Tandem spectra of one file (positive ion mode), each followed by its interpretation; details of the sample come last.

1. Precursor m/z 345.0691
1. {"mz": 133.0863, "int": 1167}
2. {"mz": 174.9814, "int": 947}
3. {"mz": 191.0629, "int": 820}
4. {"mz": 205.0728, "int": 883}
5. {"mz": 207.0540, "int": 1009} C13H7N2O+
6. {"mz": 219.0504, "int": 915}
7. {"mz": 235.0494, "int": 2680}
8. {"mz": 251.0406, "int": 757}
9. {"mz": 259.9346, "int": 820}
10. {"mz": 263.0506, "int": 3313}
11. {"mz": 264.0484, "int": 1356} C12H10NO6+ (loss of C4H3NO)
12. {"mz": 281.0623, "int": 757}
13. {"mz": 291.0427, "int": 1734}
14. {"mz": 292.0468, "int": 883}
15. {"mz": 295.1123, "int": 851}
16. {"mz": 309.0193, "int": 662}
17. {"mz": 309.0501, "int": 9999} C16H9N2O5+ (loss of 2 H2O)
18. {"mz": 310.0502, "int": 2588}
19. {"mz": 327.0587, "int": 7128} C16H11N2O6+ (loss of H2O)
20. {"mz": 328.0559, "int": 2240}
21. {"mz": 328.1458, "int": 757}
22. {"mz": 345.0694, "int": 9999} C16H13N2O7+ (precursor)
ID: Ion C16H13N2O7+, likely [M+H]+ of C16H12N2O7; structure open. Estimated probability 0.94. RT = 80 s

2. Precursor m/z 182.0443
1. {"mz": 80.0471, "int": 640}
2. {"mz": 97.9690, "int": 2549}
3. {"mz": 108.0391, "int": 435}
4. {"mz": 113.9615, "int": 954}
5. {"mz": 121.0281, "int": 471} C7H5O2+ (loss of CH3NO2)
6. {"mz": 124.0500, "int": 459}
7. {"mz": 136.0388, "int": 1449} C7H6NO2+ (loss of CH2O2)
8. {"mz": 138.0555, "int": 1099} C7H8NO2+ (loss of CO2)
9. {"mz": 141.9575, "int": 1739}
10. {"mz": 158.9739, "int": 423}
11. {"mz": 159.9673, "int": 1992}
12. {"mz": 164.0329, "int": 9999} C8H6NO3+ (loss of H2O)
13. {"mz": 182.0418, "int": 4685}
ID: Ion C8H8NO4+, likely [M+H]+ of C8H7NO4; structure open. Estimated probability 0.93. RT = 99 s.
Structure candidates for C8H7NO4 [M+H]+, most likely first: 4-aminophthalic acid, Nc1ccc(C(=O)O)c(C(=O)O)c1: 0.06 | 6-amino-1,3-benzodioxole-5-carboxylic acid, Nc1cc2c(cc1C(=O)O)OCO2: 0.03 | 3-Aminophthalic acid, Nc1cccc(C(=O)O)c1C(=O)O: 0.03 | other: 0.88

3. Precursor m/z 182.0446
1. {"mz": 83.9498, "int": 513}
2. {"mz": 90.9477, "int": 433}
3. {"mz": 97.9665, "int": 3318}
4. {"mz": 97.9894, "int": 897}
5. {"mz": 108.0447, "int": 417} C6H6NO+ (loss of C2H2O3)
6. {"mz": 113.9621, "int": 641}
7. {"mz": 124.0468, "int": 817}
8. {"mz": 125.0614, "int": 593}
9. {"mz": 131.9717, "int": 401}
10. {"mz": 137.9642, "int": 865}
11. {"mz": 138.0537, "int": 673} C7H8NO2+ (loss of CO2)
12. {"mz": 139.9619, "int": 705}
13. {"mz": 141.9584, "int": 2820}
14. {"mz": 148.0512, "int": 449}
15. {"mz": 159.9473, "int": 417}
16. {"mz": 159.9692, "int": 1522}
17. {"mz": 163.0674, "int": 625}
18. {"mz": 164.0333, "int": 9999} C8H6NO3+ (loss of H2O)
19. {"mz": 182.0430, "int": 4582} C8H8NO4+ (precursor)
ID: Ion C8H8NO4+, likely [M+H]+ of C8H7NO4; structure open. Estimated probability 0.91. RT = 98 s.
Structure candidates for C8H7NO4 [M+H]+, most likely first: 4-aminophthalic acid, Nc1ccc(C(=O)O)c(C(=O)O)c1: 0.06 | 6-amino-1,3-benzodioxole-5-carboxylic acid, Nc1cc2c(cc1C(=O)O)OCO2: 0.03 | 3-Aminophthalic acid, Nc1cccc(C(=O)O)c1C(=O)O: 0.03 | other: 0.88

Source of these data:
Sample origin: Homo sapiens
Mass spectrometer: maXis
Study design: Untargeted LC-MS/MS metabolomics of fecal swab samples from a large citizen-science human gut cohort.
Material: feces
Clinical group: unhealthy (not otherwise specified)
Extract: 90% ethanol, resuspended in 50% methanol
Project: AmericanGut3K dataset
MassIVE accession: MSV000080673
